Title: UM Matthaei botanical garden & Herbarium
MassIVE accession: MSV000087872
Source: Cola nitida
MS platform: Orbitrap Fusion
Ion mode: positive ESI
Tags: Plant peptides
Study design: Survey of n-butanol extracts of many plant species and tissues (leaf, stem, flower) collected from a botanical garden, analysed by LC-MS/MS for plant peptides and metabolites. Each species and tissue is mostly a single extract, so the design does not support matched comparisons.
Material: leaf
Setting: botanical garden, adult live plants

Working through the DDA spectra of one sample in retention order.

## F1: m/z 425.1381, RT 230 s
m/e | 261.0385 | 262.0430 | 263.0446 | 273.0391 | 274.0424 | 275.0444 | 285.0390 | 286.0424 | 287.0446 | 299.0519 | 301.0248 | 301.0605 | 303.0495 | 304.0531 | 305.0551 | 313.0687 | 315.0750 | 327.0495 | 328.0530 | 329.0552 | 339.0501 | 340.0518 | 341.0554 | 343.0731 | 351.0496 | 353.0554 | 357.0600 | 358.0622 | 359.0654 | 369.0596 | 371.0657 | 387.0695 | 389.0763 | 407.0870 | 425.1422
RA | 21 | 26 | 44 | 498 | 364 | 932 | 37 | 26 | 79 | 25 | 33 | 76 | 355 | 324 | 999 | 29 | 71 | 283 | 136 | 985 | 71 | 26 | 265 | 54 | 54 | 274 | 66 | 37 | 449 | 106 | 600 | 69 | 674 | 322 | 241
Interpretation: Not annotated.

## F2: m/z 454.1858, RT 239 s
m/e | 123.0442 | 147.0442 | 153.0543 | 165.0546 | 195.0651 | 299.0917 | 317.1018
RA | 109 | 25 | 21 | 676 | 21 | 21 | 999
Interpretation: Ion formula probably C25H28NO7+. Confidence 0.73.
Peak formulas, by exact mass: 317.1018 = C17H17O6+; 165.0546 = C9H9O3+; 123.0442 = C7H7O2+

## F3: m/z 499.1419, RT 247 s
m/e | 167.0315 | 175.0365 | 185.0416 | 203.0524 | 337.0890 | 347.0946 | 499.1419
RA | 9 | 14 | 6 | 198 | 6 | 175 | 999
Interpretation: Likely formula C20H28O13 ([M+Na]+, ion C20H28NaO13+). Class: Organooxygen compounds. Confidence 0.94.
Peak formulas, by exact mass: 499.1419 = C20H28NaO13+ precursor; 347.0946 = C12H20NaO10+; 203.0524 = C6H12NaO6+; 175.0365 = C8H8NaO3+; 167.0315 = C6H8NaO4+

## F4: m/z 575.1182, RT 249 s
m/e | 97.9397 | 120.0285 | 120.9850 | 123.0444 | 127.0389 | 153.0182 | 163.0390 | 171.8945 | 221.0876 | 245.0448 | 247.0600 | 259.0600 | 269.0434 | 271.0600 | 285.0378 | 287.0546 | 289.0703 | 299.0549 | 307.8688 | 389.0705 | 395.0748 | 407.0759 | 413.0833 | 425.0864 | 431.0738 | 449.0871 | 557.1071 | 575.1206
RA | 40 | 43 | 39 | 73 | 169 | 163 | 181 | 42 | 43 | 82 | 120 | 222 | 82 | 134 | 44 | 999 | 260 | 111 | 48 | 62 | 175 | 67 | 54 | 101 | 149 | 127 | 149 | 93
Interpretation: Likely formula C30H22O12 ([M+H]+, ion C30H23O12+). Confidence 0.96.
Peak formulas, by exact mass: 575.1206 = C30H23O12+ precursor; 557.1071 = C30H21O11+ (loss of H2O); 449.0871 = C24H17O9+; 425.0864 = C22H17O9+; 407.0759 = C22H15O8+; 299.0549 = C16H11O6+; 289.0703 = C15H13O6+; 287.0546 = C15H11O6+; 271.0600 = C15H11O5+; 259.0600 = C14H11O5+; 247.0600 = C13H11O5+; 245.0448 = C13H9O5+; 163.0390 = C9H7O3+; 153.0182 = C7H5O4+; 127.0389 = C6H7O3+; 123.0444 = C7H7O2+
Structure candidates for C30H22O12 [M+H]+, most likely first: O=C1Cc2c(O)cc3c(c2OC1c1ccc(O)c(O)c1)C1c2c(O)cc(O)cc2OC(c2ccc(O)c(O)c2)(O3)C1O (in silico): 6%; O=C1Cc2c(O)cc(O)c(C3C(=O)C(c4ccc(O)c(O)c4)Oc4cc(O)cc(O)c43)c2OC1c1ccc(O)c(O)c1: 4%; other: 90%

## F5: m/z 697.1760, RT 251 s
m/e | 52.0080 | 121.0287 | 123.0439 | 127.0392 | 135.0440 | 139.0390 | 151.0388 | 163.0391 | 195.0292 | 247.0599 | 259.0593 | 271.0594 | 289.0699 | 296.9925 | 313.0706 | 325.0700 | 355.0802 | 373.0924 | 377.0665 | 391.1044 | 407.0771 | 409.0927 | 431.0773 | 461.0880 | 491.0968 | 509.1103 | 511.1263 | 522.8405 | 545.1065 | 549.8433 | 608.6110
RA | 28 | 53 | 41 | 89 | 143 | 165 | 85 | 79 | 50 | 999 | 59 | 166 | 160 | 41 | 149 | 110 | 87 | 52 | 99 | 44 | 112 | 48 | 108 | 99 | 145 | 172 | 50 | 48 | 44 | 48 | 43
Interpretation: Likely formula C34H32O16 ([M+H]+, ion C34H33O16+). Confidence 0.93.
Peak formulas, by exact mass: 491.0968 = C26H19O10+; 461.0880 = C25H17O9+; 431.0773 = C24H15O8+; 409.0927 = C22H17O8+; 407.0771 = C22H15O8+; 377.0665 = C21H13O7+; 373.0924 = C19H17O8+; 313.0706 = C17H13O6+; 247.0599 = C13H11O5+; 195.0292 = C9H7O5+; 163.0391 = C9H7O3+; 151.0388 = C8H7O3+; 139.0390 = C7H7O3+; 135.0440 = C8H7O2+; 127.0392 = C6H7O3+; 123.0439 = C7H7O2+; 121.0287 = C7H5O2+

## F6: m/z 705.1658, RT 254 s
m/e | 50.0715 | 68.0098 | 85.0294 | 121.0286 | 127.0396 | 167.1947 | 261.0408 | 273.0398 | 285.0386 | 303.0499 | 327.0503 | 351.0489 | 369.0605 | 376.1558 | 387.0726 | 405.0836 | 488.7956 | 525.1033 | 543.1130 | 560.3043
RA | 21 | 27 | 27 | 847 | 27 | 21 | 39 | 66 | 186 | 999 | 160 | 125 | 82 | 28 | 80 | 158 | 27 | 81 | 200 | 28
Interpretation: Likely formula C32H32O18 ([M+H]+, ion C32H33O18+). Confidence 0.99.
Peak formulas, by exact mass: 543.1130 = C26H23O13+; 525.1033 = C26H21O12+; 405.0836 = C19H17O10+; 387.0726 = C19H15O9+; 369.0605 = C19H13O8+; 327.0503 = C17H11O7+; 303.0499 = C15H11O7+; 273.0398 = C14H9O6+; 121.0286 = C7H5O2+

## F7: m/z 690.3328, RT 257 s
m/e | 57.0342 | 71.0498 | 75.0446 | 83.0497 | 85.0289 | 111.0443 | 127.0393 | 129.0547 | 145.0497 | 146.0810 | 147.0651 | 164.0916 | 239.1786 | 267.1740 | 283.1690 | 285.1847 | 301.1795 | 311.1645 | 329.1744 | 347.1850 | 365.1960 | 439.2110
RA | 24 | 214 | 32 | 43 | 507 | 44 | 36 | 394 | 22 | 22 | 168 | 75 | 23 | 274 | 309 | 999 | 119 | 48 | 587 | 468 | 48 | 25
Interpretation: Likely formula C32H48O15 ([M+NH4]+, ion C32H52NO15+). Confidence 0.99.
Peak formulas, by exact mass: 365.1960 = C20H29O6+; 347.1850 = C20H27O5+; 329.1744 = C20H25O4+; 311.1645 = C20H23O3+; 301.1795 = C19H25O3+; 285.1847 = C19H25O2+; 283.1690 = C19H23O2+; 267.1740 = C19H23O+; 164.0916 = C6H14NO4+; 147.0651 = C6H11O4+; 129.0547 = C6H9O3+; 111.0443 = C6H7O2+; 85.0289 = C4H5O2+; 83.0497 = C5H7O+; 71.0498 = C4H7O+

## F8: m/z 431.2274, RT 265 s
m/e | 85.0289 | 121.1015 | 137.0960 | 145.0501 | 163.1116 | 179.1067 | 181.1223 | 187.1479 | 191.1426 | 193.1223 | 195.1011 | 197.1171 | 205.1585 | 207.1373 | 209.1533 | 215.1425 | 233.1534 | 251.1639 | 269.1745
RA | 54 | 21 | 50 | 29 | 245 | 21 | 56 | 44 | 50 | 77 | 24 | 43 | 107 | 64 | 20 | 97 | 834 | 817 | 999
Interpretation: Likely formula C21H34O9 ([M+H]+, ion C21H35O9+). Class: Prenol lipids. Confidence 0.93.
Peak formulas, by exact mass: 269.1745 = C15H25O4+; 251.1639 = C15H23O3+; 233.1534 = C15H21O2+; 215.1425 = C15H19O+; 207.1373 = C13H19O2+; 205.1585 = C14H21O+; 197.1171 = C11H17O3+; 193.1223 = C12H17O2+; 191.1426 = C13H19O+; 187.1479 = C14H19+; 181.1223 = C11H17O2+; 163.1116 = C11H15O+; 137.0960 = C9H13O+; 85.0289 = C4H5O2+
Structure candidates for C21H34O9 [M+H]+, most likely first: CC1=C2CC(=O)C(C)C2CC(O)(C(C)(C)O)C(OC2OC(CO)C(O)C(O)C2O)C1: 8%; CC1=C2CC(O)(C(C)(C)O)C(OC3OC(CO)C(O)C(O)C3O)CCC2C(C)C1=O: 4%; other: 88%

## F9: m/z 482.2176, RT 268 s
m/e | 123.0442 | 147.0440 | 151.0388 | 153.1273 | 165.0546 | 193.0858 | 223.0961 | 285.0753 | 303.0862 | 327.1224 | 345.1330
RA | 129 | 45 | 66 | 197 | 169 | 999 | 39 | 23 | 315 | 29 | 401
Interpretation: Ion formula probably C27H32NO7+. Confidence 0.57.
Peak formulas, by exact mass: 345.1330 = C19H21O6+; 303.0862 = C16H15O6+; 193.0858 = C11H13O3+; 165.0546 = C9H9O3+; 153.1273 = C10H17O+; 151.0388 = C8H7O3+; 147.0440 = C9H7O2+; 123.0442 = C7H7O2+

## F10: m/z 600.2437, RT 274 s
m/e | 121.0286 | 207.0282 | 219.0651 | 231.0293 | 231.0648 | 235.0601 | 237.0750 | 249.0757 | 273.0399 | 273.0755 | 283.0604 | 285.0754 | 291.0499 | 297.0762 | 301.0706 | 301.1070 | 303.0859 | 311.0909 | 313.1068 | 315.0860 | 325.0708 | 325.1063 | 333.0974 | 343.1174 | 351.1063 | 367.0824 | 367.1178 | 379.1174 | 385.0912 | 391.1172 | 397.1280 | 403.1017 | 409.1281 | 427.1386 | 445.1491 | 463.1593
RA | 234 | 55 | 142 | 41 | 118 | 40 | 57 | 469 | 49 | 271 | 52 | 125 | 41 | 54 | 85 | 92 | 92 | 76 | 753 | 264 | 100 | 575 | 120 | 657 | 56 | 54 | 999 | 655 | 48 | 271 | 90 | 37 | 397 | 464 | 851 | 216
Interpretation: Likely formula C31H34O11 ([M+NH4]+, ion C31H38NO11+). Confidence 0.95.
Peak formulas, by exact mass: 463.1593 = C23H27O10+; 445.1491 = C23H25O9+; 427.1386 = C23H23O8+; 409.1281 = C23H21O7+; 397.1280 = C22H21O7+; 391.1172 = C23H19O6+; 385.0912 = C20H17O8+; 379.1174 = C22H19O6+; 367.1178 = C21H19O6+; 367.0824 = C20H15O7+; 343.1174 = C19H19O6+; 333.0974 = C17H17O7+; 325.0708 = C18H13O6+; 315.0860 = C17H15O6+; 313.1068 = C18H17O5+; 311.0909 = C18H15O5+; 303.0859 = C16H15O6+; 301.1070 = C17H17O5+; 301.0706 = C16H13O6+; 297.0762 = C17H13O5+; 291.0499 = C14H11O7+; 285.0754 = C16H13O5+; 283.0604 = C16H11O5+; 273.0755 = C15H13O5+; 273.0399 = C14H9O6+; 249.0757 = C13H13O5+; 231.0648 = C13H11O4+; 231.0293 = C12H7O5+; 219.0651 = C12H11O4+; 207.0282 = C10H7O5+; 121.0286 = C7H5O2+

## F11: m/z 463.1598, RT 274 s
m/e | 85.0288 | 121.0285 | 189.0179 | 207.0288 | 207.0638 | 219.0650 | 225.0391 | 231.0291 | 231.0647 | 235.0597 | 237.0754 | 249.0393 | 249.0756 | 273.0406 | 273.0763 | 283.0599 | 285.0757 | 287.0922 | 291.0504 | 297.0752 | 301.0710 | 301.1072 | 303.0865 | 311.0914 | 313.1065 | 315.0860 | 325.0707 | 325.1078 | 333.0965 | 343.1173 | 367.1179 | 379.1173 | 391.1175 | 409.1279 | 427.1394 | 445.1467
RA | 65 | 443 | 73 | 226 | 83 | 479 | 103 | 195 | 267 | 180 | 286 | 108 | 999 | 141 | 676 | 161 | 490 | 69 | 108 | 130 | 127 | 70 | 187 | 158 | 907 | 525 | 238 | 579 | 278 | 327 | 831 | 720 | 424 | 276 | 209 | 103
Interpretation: Ion formula C23H27O10+; adduct and structure open. Confidence 0.99. Co-elutes with F10, which gives this ion as a fragment: possibly formed in the source.
Peak formulas, by exact mass: 427.1394 = C23H23O8+ (loss of 2 H2O); 409.1279 = C23H21O7+ (loss of 3 H2O); 391.1175 = C23H19O6+ (loss of H8O4); 379.1173 = C22H19O6+ (loss of CH8O4); 367.1179 = C21H19O6+ (loss of C2H8O4); 343.1173 = C19H19O6+; 333.0965 = C17H17O7+; 325.1078 = C19H17O5+; 315.0860 = C17H15O6+; 313.1065 = C18H17O5+; 311.0914 = C18H15O5+; 303.0865 = C16H15O6+; 301.1072 = C17H17O5+; 301.0710 = C16H13O6+; 291.0504 = C14H11O7+; 287.0922 = C16H15O5+; 285.0757 = C16H13O5+; 283.0599 = C16H11O5+; 273.0763 = C15H13O5+; 273.0406 = C14H9O6+; 249.0756 = C13H13O5+; 249.0393 = C12H9O6+; 237.0754 = C12H13O5+; 235.0597 = C12H11O5+; 231.0647 = C13H11O4+; 231.0291 = C12H7O5+; 225.0391 = C10H9O6+; 219.0650 = C12H11O4+; 207.0288 = C10H7O5+; 121.0285 = C7H5O2+; 85.0288 = C4H5O2+

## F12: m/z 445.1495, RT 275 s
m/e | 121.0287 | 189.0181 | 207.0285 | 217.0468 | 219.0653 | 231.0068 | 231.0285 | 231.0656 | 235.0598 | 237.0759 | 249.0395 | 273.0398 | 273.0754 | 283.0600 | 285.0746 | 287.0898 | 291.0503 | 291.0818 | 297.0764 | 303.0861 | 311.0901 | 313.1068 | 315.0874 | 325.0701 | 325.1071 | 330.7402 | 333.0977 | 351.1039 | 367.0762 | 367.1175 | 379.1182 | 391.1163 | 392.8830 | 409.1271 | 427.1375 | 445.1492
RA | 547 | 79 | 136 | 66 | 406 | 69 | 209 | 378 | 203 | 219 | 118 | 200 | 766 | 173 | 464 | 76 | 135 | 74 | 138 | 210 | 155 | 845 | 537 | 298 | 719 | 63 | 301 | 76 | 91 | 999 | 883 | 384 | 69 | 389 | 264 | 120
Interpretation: Level 3: related to the [M+H-H2O]+ ion of 1,5-anhydro-1-[2,4,6-trihydroxy-3-(4-hydroxybenzoyl)phenyl]-d-glucitol, O=C(c1ccc(O)cc1)c1c(O)cc(O)c(C2OC(CO)C(O)C(O)C2O)c1O, with +C4H6 (+54.0470 Da). That gives C23H25O9+. The scaffold is a hypothesis. Possibly an in-source product of F10.
Peak formulas, by exact mass: 445.1492 = C23H25O9+ precursor; 379.1182 = C22H19O6+ (loss of CH6O3); 367.1175 = C21H19O6+ (loss of C2H6O3); 325.1071 = C19H17O5+; 325.0701 = C18H13O6+; 315.0874 = C17H15O6+; 313.1068 = C18H17O5+; 297.0764 = C17H13O5+; 273.0754 = C15H13O5+; 231.0656 = C13H11O4+; 231.0285 = C12H7O5+; 219.0653 = C12H11O4+; 121.0287 = C7H5O2+
